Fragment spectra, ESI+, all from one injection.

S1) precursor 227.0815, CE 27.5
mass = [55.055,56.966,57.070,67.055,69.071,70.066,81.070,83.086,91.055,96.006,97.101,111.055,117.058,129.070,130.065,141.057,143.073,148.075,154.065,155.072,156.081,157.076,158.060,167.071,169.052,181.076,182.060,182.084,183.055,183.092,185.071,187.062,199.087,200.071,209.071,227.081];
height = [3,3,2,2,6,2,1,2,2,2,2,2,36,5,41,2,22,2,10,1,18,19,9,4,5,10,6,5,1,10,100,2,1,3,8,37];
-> Likely formula C13H10N2O2 ([M+H]+, ion C13H11N2O2+). (p = 0.82).
Fragment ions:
- 227.081 C13H11N2O2+ precursor
- 209.071 C13H9N2O+ (loss of H2O)
- 185.071 C11H9N2O+ (loss of C2H2O)
- 183.092 C12H11N2+ (loss of CO2)
- 182.060 C12H8NO+ (loss of CH3NO)
- 181.076 C12H9N2+ (loss of CH2O2)
- 158.060 C10H8NO+ (loss of C3H3NO)
- 157.076 C10H9N2+ (loss of C3H2O2)
- 156.081 C11H10N+ (loss of C2HNO2)
- 154.065 C11H8N+ (loss of C2H3NO2)
- 143.073 C10H9N+•
- 130.065 C9H8N+ (loss of C4H3NO2)
- 129.070 C10H9+ (loss of C3H2N2O2)
- 117.058 C8H7N+•

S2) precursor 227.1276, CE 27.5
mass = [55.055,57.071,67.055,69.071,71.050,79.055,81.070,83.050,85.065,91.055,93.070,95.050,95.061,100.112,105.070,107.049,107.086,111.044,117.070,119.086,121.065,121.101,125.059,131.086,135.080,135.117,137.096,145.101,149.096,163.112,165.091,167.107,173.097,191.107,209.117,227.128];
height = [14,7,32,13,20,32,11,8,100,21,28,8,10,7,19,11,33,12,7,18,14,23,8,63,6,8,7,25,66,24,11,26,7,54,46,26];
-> Tentative: 12-hydroxyjasmonic acid (C12H18O4, [M+H]+), O=C(O)CC1CCC(=O)C1CC=CCCO, or a close isomer.
Fragment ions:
- 227.128 C12H19O4+ precursor
- 209.117 C12H17O3+ (loss of H2O)
- 191.107 C12H15O2+ (loss of 2 H2O)
- 173.097 C12H13O+ (loss of 3 H2O)
- 167.107 C10H15O2+ (loss of C2H4O2)
- 165.091 C10H13O2+ (loss of C2H6O2)
- 163.112 C11H15O+ (loss of CH2O2 + H2O)
- 149.096 C10H13O+ (loss of C2H6O3)
- 145.101 C11H13+ (loss of CH6O4)
- 137.096 C9H13O+ (loss of C3H6O3)
- 135.117 C10H15+ (loss of C2H4O4)
- 131.086 C10H11+ (loss of C2H8O4)
- 125.059 C7H9O2+ (loss of C5H10O2)
- 121.101 C9H13+ (loss of C3H6O4)
- 121.065 C8H9O+ (loss of C4H10O3)
- 119.086 C9H11+ (loss of C3H8O4)
- 117.070 C9H9+ (loss of C3H10O4)
- 111.044 C6H7O2+ (loss of C6H12O2)
- 107.086 C8H11+ (loss of C4H8O4)
- 107.049 C7H7O+ (loss of C5H12O3)
- 105.070 C8H9+ (loss of C4H10O4)
- 95.050 C6H7O+ (loss of C6H12O3)
- 93.070 C7H9+ (loss of C5H10O4)
- 91.055 C7H7+ (loss of C5H12O4)
- 85.065 C5H9O+ (loss of C7H10O3)
- 83.050 C5H7O+ (loss of C7H12O3)
- 81.070 C6H9+ (loss of C6H10O4)
- 79.055 C6H7+ (loss of C6H12O4)

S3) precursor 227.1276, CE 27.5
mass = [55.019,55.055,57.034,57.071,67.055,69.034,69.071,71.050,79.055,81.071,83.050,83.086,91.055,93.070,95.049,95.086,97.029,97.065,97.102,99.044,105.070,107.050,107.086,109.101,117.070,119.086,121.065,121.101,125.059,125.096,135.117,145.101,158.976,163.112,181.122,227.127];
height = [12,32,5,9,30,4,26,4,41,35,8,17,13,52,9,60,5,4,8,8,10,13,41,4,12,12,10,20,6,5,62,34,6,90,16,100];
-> Likely formula C12H18O4 ([M+H]+, ion C12H19O4+). (p = 0.90).
Fragment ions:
- 227.127 C12H19O4+ precursor
- 181.122 C11H17O2+ (loss of CH2O2)
- 163.112 C11H15O+ (loss of CH2O2 + H2O)
- 145.101 C11H13+ (loss of CH6O4)
- 135.117 C10H15+ (loss of C2H4O4)
- 125.096 C8H13O+ (loss of C4H6O3)
- 125.059 C7H9O2+ (loss of C5H10O2)
- 121.101 C9H13+ (loss of C3H6O4)
- 121.065 C8H9O+ (loss of C4H10O3)
- 119.086 C9H11+ (loss of C3H8O4)
- 117.070 C9H9+ (loss of C3H10O4)
- 109.101 C8H13+ (loss of C4H6O4)
- 107.086 C8H11+ (loss of C4H8O4)
- 107.050 C7H7O+ (loss of C5H12O3)
- 105.070 C8H9+ (loss of C4H10O4)
- 99.044 C5H7O2+ (loss of C7H12O2)
- 97.102 C7H13+ (loss of C5H6O4)
- 97.065 C6H9O+ (loss of C6H10O3)
- 97.029 C5H5O2+ (loss of C7H14O2)
- 95.086 C7H11+ (loss of C5H8O4)
- 95.049 C6H7O+ (loss of C6H12O3)
- 93.070 C7H9+ (loss of C5H10O4)
- 91.055 C7H7+ (loss of C5H12O4)
- 83.086 C6H11+ (loss of C6H8O4)
- 83.050 C5H7O+ (loss of C7H12O3)
- 81.071 C6H9+ (loss of C6H10O4)
- 79.055 C6H7+ (loss of C6H12O4)
- 71.050 C4H7O+ (loss of C8H12O3)
- 69.071 C5H9+ (loss of C7H10O4)
- 69.034 C4H5O+ (loss of C8H14O3)
- 67.055 C5H7+ (loss of C7H12O4)
- 57.071 C4H9+ (loss of C8H10O4)
- 57.034 C3H5O+ (loss of C9H14O3)
- 55.055 C4H7+ (loss of C8H12O4)
- 55.019 C3H3O+ (loss of C9H16O3)

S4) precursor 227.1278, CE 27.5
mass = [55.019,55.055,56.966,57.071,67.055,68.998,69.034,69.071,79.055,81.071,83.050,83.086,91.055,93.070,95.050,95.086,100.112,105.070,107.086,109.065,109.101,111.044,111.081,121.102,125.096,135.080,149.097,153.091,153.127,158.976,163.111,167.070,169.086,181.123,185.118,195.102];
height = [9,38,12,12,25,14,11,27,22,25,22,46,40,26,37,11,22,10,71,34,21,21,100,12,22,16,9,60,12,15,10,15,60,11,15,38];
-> Likely formula C12H18O4 ([M+H]+, ion C12H19O4+). (p = 0.96).
Fragment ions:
- 195.102 C11H15O3+ (loss of CH4O)
- 185.118 C10H17O3+ (loss of C2H2O)
- 181.123 C11H17O2+ (loss of CH2O2)
- 169.086 C9H13O3+ (loss of C3H6O)
- 167.070 C9H11O3+ (loss of C3H8O)
- 163.111 C11H15O+ (loss of CH2O2 + H2O)
- 153.091 C9H13O2+ (loss of C3H6O2)
- 149.097 C10H13O+ (loss of C2H6O3)
- 135.080 C9H11O+ (loss of C3H8O3)
- 125.096 C8H13O+ (loss of C4H6O3)
- 121.102 C9H13+ (loss of C3H6O4)
- 111.081 C7H11O+ (loss of C5H8O3)
- 111.044 C6H7O2+ (loss of C6H12O2)
- 109.101 C8H13+ (loss of C4H6O4)
- 109.065 C7H9O+ (loss of C5H10O3)
- 107.086 C8H11+ (loss of C4H8O4)
- 105.070 C8H9+ (loss of C4H10O4)
- 95.086 C7H11+ (loss of C5H8O4)
- 95.050 C6H7O+ (loss of C6H12O3)
- 93.070 C7H9+ (loss of C5H10O4)
- 91.055 C7H7+ (loss of C5H12O4)
- 83.086 C6H11+ (loss of C6H8O4)
- 83.050 C5H7O+ (loss of C7H12O3)
- 81.071 C6H9+ (loss of C6H10O4)
- 79.055 C6H7+ (loss of C6H12O4)
- 69.071 C5H9+ (loss of C7H10O4)
- 69.034 C4H5O+ (loss of C8H14O3)
- 68.998 C3HO2+ (loss of C9H18O2)
- 67.055 C5H7+ (loss of C7H12O4)
- 57.071 C4H9+ (loss of C8H10O4)
- 55.055 C4H7+ (loss of C8H12O4)
- 55.019 C3H3O+ (loss of C9H16O3)

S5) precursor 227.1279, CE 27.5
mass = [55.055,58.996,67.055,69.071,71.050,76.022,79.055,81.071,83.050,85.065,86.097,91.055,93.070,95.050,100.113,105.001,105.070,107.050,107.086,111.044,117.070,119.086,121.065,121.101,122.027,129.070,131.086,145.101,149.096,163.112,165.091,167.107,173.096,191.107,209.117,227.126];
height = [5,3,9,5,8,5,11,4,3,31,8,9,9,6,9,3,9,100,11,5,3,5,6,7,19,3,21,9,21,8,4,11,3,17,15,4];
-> Level 3: C12H18O4 | [M+H]+ | 12-hydroxyjasmonic acid or isomer | O=C(O)CC1CCC(=O)C1CC=CCCO.
Fragment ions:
- 227.126 C12H19O4+ precursor
- 209.117 C12H17O3+ (loss of H2O)
- 191.107 C12H15O2+ (loss of 2 H2O)
- 173.096 C12H13O+ (loss of 3 H2O)
- 167.107 C10H15O2+ (loss of C2H4O2)
- 165.091 C10H13O2+ (loss of C2H6O2)
- 163.112 C11H15O+ (loss of CH2O2 + H2O)
- 149.096 C10H13O+ (loss of C2H6O3)
- 145.101 C11H13+ (loss of CH6O4)
- 131.086 C10H11+ (loss of C2H8O4)
- 129.070 C10H9+ (loss of C2H10O4)
- 121.101 C9H13+ (loss of C3H6O4)
- 121.065 C8H9O+ (loss of C4H10O3)
- 119.086 C9H11+ (loss of C3H8O4)
- 117.070 C9H9+ (loss of C3H10O4)
- 111.044 C6H7O2+ (loss of C6H12O2)
- 107.086 C8H11+ (loss of C4H8O4)
- 107.050 C7H7O+ (loss of C5H12O3)
- 105.070 C8H9+ (loss of C4H10O4)
- 95.050 C6H7O+ (loss of C6H12O3)
- 93.070 C7H9+ (loss of C5H10O4)
- 91.055 C7H7+ (loss of C5H12O4)
- 85.065 C5H9O+ (loss of C7H10O3)
- 83.050 C5H7O+ (loss of C7H12O3)
- 81.071 C6H9+ (loss of C6H10O4)
- 79.055 C6H7+ (loss of C6H12O4)

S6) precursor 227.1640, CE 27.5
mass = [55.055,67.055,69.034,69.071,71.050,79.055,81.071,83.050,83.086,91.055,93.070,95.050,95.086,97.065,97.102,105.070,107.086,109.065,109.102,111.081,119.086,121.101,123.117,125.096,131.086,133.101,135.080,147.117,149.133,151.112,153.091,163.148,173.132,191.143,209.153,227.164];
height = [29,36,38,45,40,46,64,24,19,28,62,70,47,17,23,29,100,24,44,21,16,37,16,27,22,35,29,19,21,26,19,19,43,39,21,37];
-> Likely formula C13H22O3 ([M+H]+, ion C13H23O3+). (p = 0.93).
Fragment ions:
- 227.164 C13H23O3+ precursor
- 191.143 C13H19O+ (loss of 2 H2O)
- 173.132 C13H17+ (loss of 3 H2O)
- 163.148 C12H19+ (loss of CH2O2 + H2O)
- 153.091 C9H13O2+ (loss of C4H10O)
- 151.112 C10H15O+ (loss of C3H8O2)
- 149.133 C11H17+ (loss of C2H6O3)
- 147.117 C11H15+ (loss of C2H8O3)
- 133.101 C10H13+ (loss of C3H10O3)
- 131.086 C10H11+ (loss of C3H12O3)
- 125.096 C8H13O+ (loss of C5H10O2)
- 123.117 C9H15+ (loss of C4H8O3)
- 121.101 C9H13+ (loss of C4H10O3)
- 119.086 C9H11+ (loss of C4H12O3)
- 111.081 C7H11O+ (loss of C6H12O2)
- 109.102 C8H13+ (loss of C5H10O3)
- 109.065 C7H9O+ (loss of C6H14O2)
- 107.086 C8H11+ (loss of C5H12O3)
- 105.070 C8H9+ (loss of C5H14O3)
- 97.102 C7H13+ (loss of C6H10O3)
- 97.065 C6H9O+ (loss of C7H14O2)
- 95.086 C7H11+ (loss of C6H12O3)
- 95.050 C6H7O+ (loss of C7H16O2)
- 93.070 C7H9+ (loss of C6H14O3)
- 91.055 C7H7+ (loss of C6H16O3)
- 83.086 C6H11+ (loss of C7H12O3)
- 83.050 C5H7O+ (loss of C8H16O2)
- 81.071 C6H9+ (loss of C7H14O3)
- 79.055 C6H7+ (loss of C7H16O3)
- 71.050 C4H7O+ (loss of C9H16O2)
- 69.071 C5H9+ (loss of C8H14O3)
- 69.034 C4H5O+ (loss of C9H18O2)
- 67.055 C5H7+ (loss of C8H16O3)
- 55.055 C4H7+ (loss of C9H16O3)

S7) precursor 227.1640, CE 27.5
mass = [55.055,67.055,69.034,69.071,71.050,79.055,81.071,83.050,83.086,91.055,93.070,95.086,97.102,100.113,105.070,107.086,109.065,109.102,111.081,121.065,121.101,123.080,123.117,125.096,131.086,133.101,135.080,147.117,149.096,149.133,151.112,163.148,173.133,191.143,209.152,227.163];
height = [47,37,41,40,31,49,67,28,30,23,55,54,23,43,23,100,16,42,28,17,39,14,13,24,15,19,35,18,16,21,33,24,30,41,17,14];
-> Likely formula C13H22O3 ([M+H]+, ion C13H23O3+). (p = 0.93).
Fragment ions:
- 227.163 C13H23O3+ precursor
- 191.143 C13H19O+ (loss of 2 H2O)
- 173.133 C13H17+ (loss of 3 H2O)
- 163.148 C12H19+ (loss of CH2O2 + H2O)
- 151.112 C10H15O+ (loss of C3H8O2)
- 149.133 C11H17+ (loss of C2H6O3)
- 149.096 C10H13O+ (loss of C3H10O2)
- 147.117 C11H15+ (loss of C2H8O3)
- 133.101 C10H13+ (loss of C3H10O3)
- 131.086 C10H11+ (loss of C3H12O3)
- 125.096 C8H13O+ (loss of C5H10O2)
- 123.117 C9H15+ (loss of C4H8O3)
- 123.080 C8H11O+ (loss of C5H12O2)
- 121.101 C9H13+ (loss of C4H10O3)
- 121.065 C8H9O+ (loss of C5H14O2)
- 111.081 C7H11O+ (loss of C6H12O2)
- 109.102 C8H13+ (loss of C5H10O3)
- 109.065 C7H9O+ (loss of C6H14O2)
- 107.086 C8H11+ (loss of C5H12O3)
- 105.070 C8H9+ (loss of C5H14O3)
- 97.102 C7H13+ (loss of C6H10O3)
- 95.086 C7H11+ (loss of C6H12O3)
- 93.070 C7H9+ (loss of C6H14O3)
- 91.055 C7H7+ (loss of C6H16O3)
- 83.086 C6H11+ (loss of C7H12O3)
- 83.050 C5H7O+ (loss of C8H16O2)
- 81.071 C6H9+ (loss of C7H14O3)
- 79.055 C6H7+ (loss of C7H16O3)
- 71.050 C4H7O+ (loss of C9H16O2)
- 69.071 C5H9+ (loss of C8H14O3)
- 69.034 C4H5O+ (loss of C9H18O2)
- 67.055 C5H7+ (loss of C8H16O3)
- 55.055 C4H7+ (loss of C9H16O3)

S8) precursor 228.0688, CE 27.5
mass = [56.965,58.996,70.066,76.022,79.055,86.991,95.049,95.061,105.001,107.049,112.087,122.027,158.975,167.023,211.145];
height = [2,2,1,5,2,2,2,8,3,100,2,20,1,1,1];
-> Likely formula C10H13NO3S ([M+H]+, ion C10H14NO3S+). Likely class: Carboxylic acids and derivatives. (p = 0.98).
Structure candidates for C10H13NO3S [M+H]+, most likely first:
- 2-[(2-hydroxyphenyl)methylamino]-3-sulfanylpropanoic acid, O=C(O)C(CS)NCc1ccccc1O (23%)
- other (77%)
Fragment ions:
- 122.027 C3H8NO2S+ (loss of C7H6O)
- 107.049 C7H7O+ (loss of C3H7NO2S)
- 76.022 C2H6NS+ (loss of C8H8O3)

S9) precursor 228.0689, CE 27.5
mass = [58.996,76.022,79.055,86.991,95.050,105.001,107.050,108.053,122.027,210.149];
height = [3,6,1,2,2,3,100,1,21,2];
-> Likely formula C10H13NO3S ([M+H]+, ion C10H14NO3S+). (p = 0.99).
Structure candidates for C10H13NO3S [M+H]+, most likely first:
- 2-[(2-hydroxyphenyl)methylamino]-3-sulfanylpropanoic acid, O=C(O)C(CS)NCc1ccccc1O (23%)
- other (77%)
Fragment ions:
- 122.027 C3H8NO2S+ (loss of C7H6O)
- 107.050 C7H7O+ (loss of C3H7NO2S)
- 76.022 C2H6NS+ (loss of C8H8O3)

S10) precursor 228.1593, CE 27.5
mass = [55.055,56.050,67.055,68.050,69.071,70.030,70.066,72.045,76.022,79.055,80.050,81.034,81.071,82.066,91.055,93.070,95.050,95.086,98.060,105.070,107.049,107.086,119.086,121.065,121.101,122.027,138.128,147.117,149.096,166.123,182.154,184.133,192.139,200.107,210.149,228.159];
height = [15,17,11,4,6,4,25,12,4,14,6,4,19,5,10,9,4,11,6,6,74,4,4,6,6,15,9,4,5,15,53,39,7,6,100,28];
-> Composition C12H22NO3+; not identified further. (p = 0.98).
Fragment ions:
- 228.159 C12H22NO3+ precursor
- 210.149 C12H20NO2+ (loss of H2O)
- 192.139 C12H18NO+ (loss of 2 H2O)
- 184.133 C10H18NO2+ (loss of C2H4O)
- 182.154 C11H20NO+ (loss of CH2O2)
- 166.123 C10H16NO+ (loss of C2H6O2)
- 149.096 C10H13O+ (loss of C2H9NO2)
- 147.117 C11H15+ (loss of CH7NO3)
- 138.128 C9H16N+ (loss of C3H6O3)
- 121.101 C9H13+ (loss of C3H9NO3)
- 121.065 C8H9O+ (loss of C4H13NO2)
- 119.086 C9H11+ (loss of C3H11NO3)
- 107.049 C7H7O+ (loss of C5H15NO2)
- 105.070 C8H9+ (loss of C4H13NO3)
- 98.060 C5H8NO+ (loss of C7H14O2)
- 95.086 C7H11+ (loss of C5H11NO3)
- 95.050 C6H7O+ (loss of C6H15NO2)
- 93.070 C7H9+ (loss of C5H13NO3)
- 91.055 C7H7+ (loss of C5H15NO3)
- 82.066 C5H8N+ (loss of C7H14O3)
- 81.071 C6H9+ (loss of C6H13NO3)
- 81.034 C5H5O+ (loss of C7H17NO2)
- 80.050 C5H6N+ (loss of C7H16O3)
- 79.055 C6H7+ (loss of C6H15NO3)
- 72.045 C3H6NO+ (loss of C9H16O2)
- 70.066 C4H8N+ (loss of C8H14O3)
- 70.030 C3H4NO+ (loss of C9H18O2)
- 69.071 C5H9+ (loss of C7H13NO3)
- 68.050 C4H6N+ (loss of C8H16O3)
- 67.055 C5H7+ (loss of C7H15NO3)
- 56.050 C3H6N+ (loss of C9H16O3)
- 55.055 C4H7+ (loss of C8H15NO3)

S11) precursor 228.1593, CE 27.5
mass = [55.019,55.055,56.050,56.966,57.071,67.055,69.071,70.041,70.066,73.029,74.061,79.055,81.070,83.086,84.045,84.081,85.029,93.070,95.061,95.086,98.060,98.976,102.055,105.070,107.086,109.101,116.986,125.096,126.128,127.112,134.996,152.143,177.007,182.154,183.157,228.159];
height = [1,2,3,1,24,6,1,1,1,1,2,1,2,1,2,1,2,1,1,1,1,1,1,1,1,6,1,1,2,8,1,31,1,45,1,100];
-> Composition C12H22NO3+; not identified further. (p = 1.00).
Fragment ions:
- 228.159 C12H22NO3+ precursor
- 182.154 C11H20NO+ (loss of CH2O2)
- 152.143 C10H18N+ (loss of C2H4O3)
- 127.112 C8H15O+ (loss of C4H7NO2)
- 126.128 C8H16N+ (loss of C4H6O3)
- 109.101 C8H13+ (loss of C4H9NO3)
- 81.070 C6H9+ (loss of C6H13NO3)
- 74.061 C3H8NO+ (loss of C9H14O2)
- 67.055 C5H7+ (loss of C7H15NO3)
- 57.071 C4H9+ (loss of C8H13NO3)
- 56.050 C3H6N+ (loss of C9H16O3)

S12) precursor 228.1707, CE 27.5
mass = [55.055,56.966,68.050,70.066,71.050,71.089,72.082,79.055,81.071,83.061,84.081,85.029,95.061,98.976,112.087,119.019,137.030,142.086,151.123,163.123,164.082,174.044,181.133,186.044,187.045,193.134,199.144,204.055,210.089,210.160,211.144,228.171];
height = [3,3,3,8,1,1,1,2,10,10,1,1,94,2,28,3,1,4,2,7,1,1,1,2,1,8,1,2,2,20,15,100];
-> Likely formula C11H21N3O2 ([M+H]+, ion C11H22N3O2+). (p = 0.75).
Fragment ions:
- 228.171 C11H22N3O2+ precursor
- 211.144 C11H19N2O2+ (loss of NH3)
- 210.160 C11H20N3O+ (loss of H2O)
- 193.134 C11H17N2O+ (loss of H2O + NH3)
- 163.123 C10H15N2+ (loss of CH7NO2)
- 112.087 C5H10N3+ (loss of C6H12O2)
- 95.061 C5H7N2+ (loss of C6H15NO2)
- 83.061 C4H7N2+ (loss of C7H15NO2)
- 81.071 C6H9+ (loss of C5H13N3O2)
- 70.066 C4H8N+ (loss of C7H14N2O2)

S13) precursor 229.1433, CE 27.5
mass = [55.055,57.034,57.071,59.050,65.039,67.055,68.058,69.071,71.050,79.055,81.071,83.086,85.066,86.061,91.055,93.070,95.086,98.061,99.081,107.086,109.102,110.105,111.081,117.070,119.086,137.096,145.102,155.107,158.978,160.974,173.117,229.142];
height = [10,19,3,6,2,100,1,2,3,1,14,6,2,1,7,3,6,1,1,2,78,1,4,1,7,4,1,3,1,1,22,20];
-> Likely formula C12H20O4 ([M+H]+, ion C12H21O4+). (p = 0.95).
Fragment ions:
- 229.142 C12H21O4+ precursor
- 173.117 C9H17O3+ (loss of C3H4O)
- 137.096 C9H13O+ (loss of C3H8O3)
- 119.086 C9H11+ (loss of C3H10O4)
- 109.102 C8H13+ (loss of C4H8O4)
- 95.086 C7H11+ (loss of C5H10O4)
- 91.055 C7H7+ (loss of C5H14O4)
- 83.086 C6H11+ (loss of C6H10O4)
- 81.071 C6H9+ (loss of C6H12O4)
- 67.055 C5H7+ (loss of C7H14O4)
- 59.050 C3H7O+ (loss of C9H14O3)
- 57.034 C3H5O+ (loss of C9H16O3)
- 55.055 C4H7+ (loss of C8H14O4)

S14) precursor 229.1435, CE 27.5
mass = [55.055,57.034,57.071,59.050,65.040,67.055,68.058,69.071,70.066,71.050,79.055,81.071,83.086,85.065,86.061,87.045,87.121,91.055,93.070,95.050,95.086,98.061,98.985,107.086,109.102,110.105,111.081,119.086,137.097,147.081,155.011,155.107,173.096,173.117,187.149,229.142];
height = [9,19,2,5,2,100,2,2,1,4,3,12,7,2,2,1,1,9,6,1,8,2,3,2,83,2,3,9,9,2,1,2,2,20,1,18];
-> Likely formula C12H20O4 ([M+H]+, ion C12H21O4+). (p = 0.95).
Fragment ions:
- 229.142 C12H21O4+ precursor
- 173.117 C9H17O3+ (loss of C3H4O)
- 137.097 C9H13O+ (loss of C3H8O3)
- 119.086 C9H11+ (loss of C3H10O4)
- 109.102 C8H13+ (loss of C4H8O4)
- 95.086 C7H11+ (loss of C5H10O4)
- 93.070 C7H9+ (loss of C5H12O4)
- 91.055 C7H7+ (loss of C5H14O4)
- 83.086 C6H11+ (loss of C6H10O4)
- 81.071 C6H9+ (loss of C6H12O4)
- 71.050 C4H7O+ (loss of C8H14O3)
- 67.055 C5H7+ (loss of C7H14O4)
- 59.050 C3H7O+ (loss of C9H14O3)
- 57.034 C3H5O+ (loss of C9H16O3)
- 55.055 C4H7+ (loss of C8H14O4)

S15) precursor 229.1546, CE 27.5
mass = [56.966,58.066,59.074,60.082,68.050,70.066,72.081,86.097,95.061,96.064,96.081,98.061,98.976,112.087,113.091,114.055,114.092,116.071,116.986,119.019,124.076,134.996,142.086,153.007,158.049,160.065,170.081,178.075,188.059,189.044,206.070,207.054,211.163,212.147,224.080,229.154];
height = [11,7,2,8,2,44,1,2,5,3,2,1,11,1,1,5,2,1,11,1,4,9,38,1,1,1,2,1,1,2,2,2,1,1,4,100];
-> Composition C11H21N2O3+; not identified further. Likely class: Carboxylic acids and derivatives. (p = 1.00).
Structure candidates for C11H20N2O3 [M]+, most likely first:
- Tmap, CC(C(=O)N1CCCC1C(=O)[O-])[N+](C)(C)C (30%)
- other (70%)
Fragment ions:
- 229.154 C11H21N2O3+ precursor
- 142.086 C7H12NO2+ (loss of C4H9NO)
- 124.076 C7H10NO+ (loss of C4H11NO2)
- 114.092 C6H12NO+ (loss of C5H9NO2)
- 114.055 C5H8NO2+ (loss of C6H13NO)
- 96.081 C6H10N+ (loss of C5H11NO3)
- 95.061 C5H7N2+ (loss of C6H14O3)
- 86.097 C5H12N+ (loss of C6H9NO3)
- 70.066 C4H8N+ (loss of C7H13NO3)
- 60.082 C3H10N+ (loss of C8H11NO3)
- 58.066 C3H8N+ (loss of C8H13NO3)

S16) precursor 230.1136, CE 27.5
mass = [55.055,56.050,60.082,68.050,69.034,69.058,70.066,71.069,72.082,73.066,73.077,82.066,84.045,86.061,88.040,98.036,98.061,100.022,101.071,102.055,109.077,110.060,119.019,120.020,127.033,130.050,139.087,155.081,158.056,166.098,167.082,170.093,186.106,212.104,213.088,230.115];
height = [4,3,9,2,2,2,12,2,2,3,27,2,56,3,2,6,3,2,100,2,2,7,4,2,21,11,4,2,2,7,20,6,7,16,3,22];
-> Likely formula C9H15N3O4 ([M+H]+, ion C9H16N3O4+). (p = 0.93).
Fragment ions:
- 230.115 C9H16N3O4+ precursor
- 212.104 C9H14N3O3+ (loss of H2O)
- 170.093 C7H12N3O2+ (loss of C2H4O2)
- 167.082 C8H11N2O2+ (loss of CH5NO2)
- 166.098 C8H12N3O+ (loss of CH2O2 + H2O)
- 139.087 C7H11N2O+ (loss of C2H5NO3)
- 130.050 C5H8NO3+ (loss of C4H8N2O)
- 110.060 C6H8NO+ (loss of C3H8N2O3)
- 101.071 C4H9N2O+ (loss of C5H7NO3)
- 98.036 C3H4N3O+ (loss of C6H12O3)
- 84.045 C4H6NO+ (loss of C5H10N2O3)
- 73.077 C3H9N2+ (loss of C6H7NO4)
- 70.066 C4H8N+ (loss of C5H8N2O4)
- 60.082 C3H10N+ (loss of C6H6N2O4)

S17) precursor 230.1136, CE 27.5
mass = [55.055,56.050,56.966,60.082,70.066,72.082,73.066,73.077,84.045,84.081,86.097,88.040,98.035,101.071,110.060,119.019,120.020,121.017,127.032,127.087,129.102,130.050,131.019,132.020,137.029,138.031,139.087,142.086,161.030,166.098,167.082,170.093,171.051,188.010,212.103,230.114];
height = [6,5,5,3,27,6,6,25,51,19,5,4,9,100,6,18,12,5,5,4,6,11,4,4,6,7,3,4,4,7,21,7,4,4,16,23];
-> Likely formula C9H15N3O4 ([M+H]+, ion C9H16N3O4+). (p = 0.91).
Fragment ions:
- 230.114 C9H16N3O4+ precursor
- 212.103 C9H14N3O3+ (loss of H2O)
- 170.093 C7H12N3O2+ (loss of C2H4O2)
- 167.082 C8H11N2O2+ (loss of CH5NO2)
- 166.098 C8H12N3O+ (loss of CH2O2 + H2O)
- 142.086 C7H12NO2+ (loss of C2H4N2O2)
- 130.050 C5H8NO3+ (loss of C4H8N2O)
- 129.102 C6H13N2O+ (loss of C3H3NO3)
- 127.087 C6H11N2O+ (loss of C3H5NO3)
- 110.060 C6H8NO+ (loss of C3H8N2O3)
- 101.071 C4H9N2O+ (loss of C5H7NO3)
- 98.035 C3H4N3O+ (loss of C6H12O3)
- 88.040 C3H6NO2+ (loss of C6H10N2O2)
- 86.097 C5H12N+ (loss of C4H4N2O4)
- 84.081 C5H10N+ (loss of C4H6N2O4)
- 84.045 C4H6NO+ (loss of C5H10N2O3)
- 73.077 C3H9N2+ (loss of C6H7NO4)
- 73.066 C4H9O+ (loss of C5H7N3O3)
- 72.082 C4H10N+ (loss of C5H6N2O4)
- 70.066 C4H8N+ (loss of C5H8N2O4)
- 56.050 C3H6N+ (loss of C6H10N2O4)
- 55.055 C4H7+ (loss of C5H9N3O4)

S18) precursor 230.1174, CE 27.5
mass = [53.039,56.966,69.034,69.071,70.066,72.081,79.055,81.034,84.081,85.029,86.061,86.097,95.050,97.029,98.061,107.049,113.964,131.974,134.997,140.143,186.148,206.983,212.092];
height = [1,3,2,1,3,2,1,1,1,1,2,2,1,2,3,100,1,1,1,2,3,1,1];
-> Composition C14H16NO2+; not identified further. (p = 1.00).
Fragment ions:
- 107.049 C7H7O+ (loss of C7H9NO)

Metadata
Organism listed for the study: Cucurbita moschata
Mass spectrometer: Q Exactive
Data set: Reference metabolome of Cucurbita moschata, several tissues, redundant spectra removed
